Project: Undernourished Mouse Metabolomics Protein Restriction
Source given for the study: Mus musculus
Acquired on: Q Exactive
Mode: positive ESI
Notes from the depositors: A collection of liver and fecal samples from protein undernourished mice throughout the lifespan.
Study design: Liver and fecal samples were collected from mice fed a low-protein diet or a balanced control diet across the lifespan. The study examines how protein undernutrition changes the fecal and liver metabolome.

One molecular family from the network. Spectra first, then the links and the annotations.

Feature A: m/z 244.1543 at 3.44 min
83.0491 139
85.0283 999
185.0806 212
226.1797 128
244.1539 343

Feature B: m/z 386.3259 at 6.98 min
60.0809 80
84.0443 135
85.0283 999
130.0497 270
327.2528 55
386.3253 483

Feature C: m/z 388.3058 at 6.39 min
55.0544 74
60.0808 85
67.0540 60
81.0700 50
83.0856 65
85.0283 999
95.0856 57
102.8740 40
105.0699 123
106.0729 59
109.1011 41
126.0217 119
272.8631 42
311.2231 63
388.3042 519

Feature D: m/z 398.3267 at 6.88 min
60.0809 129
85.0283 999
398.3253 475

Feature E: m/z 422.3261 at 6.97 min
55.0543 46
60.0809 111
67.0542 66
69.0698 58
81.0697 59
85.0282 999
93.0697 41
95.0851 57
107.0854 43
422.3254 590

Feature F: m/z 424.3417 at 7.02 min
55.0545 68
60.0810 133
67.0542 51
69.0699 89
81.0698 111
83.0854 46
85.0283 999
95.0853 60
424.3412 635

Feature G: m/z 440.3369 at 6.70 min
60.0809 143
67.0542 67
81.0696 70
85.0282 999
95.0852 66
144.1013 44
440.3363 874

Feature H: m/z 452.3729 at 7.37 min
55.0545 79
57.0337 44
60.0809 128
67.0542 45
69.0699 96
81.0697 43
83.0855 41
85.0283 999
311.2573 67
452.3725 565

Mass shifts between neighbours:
G - D: 42.0103 (+C2H2O)
H - D: 54.0462 (+C4H6)
E - D: 23.9995 (+C2)
F - D: 26.0150 (+C2H2)
D - A: 154.1723 (+C11H22)
D - B: 12.0008 (+C)
G - C: 52.0312 (+C4H4)

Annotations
D: Assigned ions: 85.0283 C4H5O2+, 60.0809 C3H10N+. acylcarnitine; CAR 16:1; C23H43NO4; [M+H]+.
G: acylcarnitine; CAR 18:2;O; C25H45NO5; [M+H]+. Only the carbons, unsaturation and extra oxygens of the chain are known.
H: Ion formula C27H50NO4+; adduct and structure open. Class: Fatty Acyls.
E: Assigned ions: 85.0282 C4H5O2+, 67.0542 C5H7+, 60.0809 C3H10N+. Ion formula C25H44NO4+; adduct and structure open. Class: Fatty Acyls. (p = 1.00)
F: Fragments: 85.0283 C4H5O2+, 60.0810 C3H10N+. Ion formula C25H46NO4+; adduct and structure open. (p = 1.00)
A: Neutral losses: C3H9N (trimethylamine) to 185.0806. Characteristic ions: 85.0283 acylcarnitine marker. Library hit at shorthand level: CAR 5:1 | C12H22NO4 | [M]+.
B: Fragments: 327.2528 C19H35O4+, 130.0497 C5H8NO3+, 85.0283 C4H5O2+, 84.0443 C4H6NO+, 60.0809 C3H10N+. acylcarnitine; CAR 15:0; C22H43NO4; [M+H]+.
C: Level 3: CAR 14:0;O | C21H41NO5 | [M+H]+. The places of the oxygens and of any double bond are not determined.
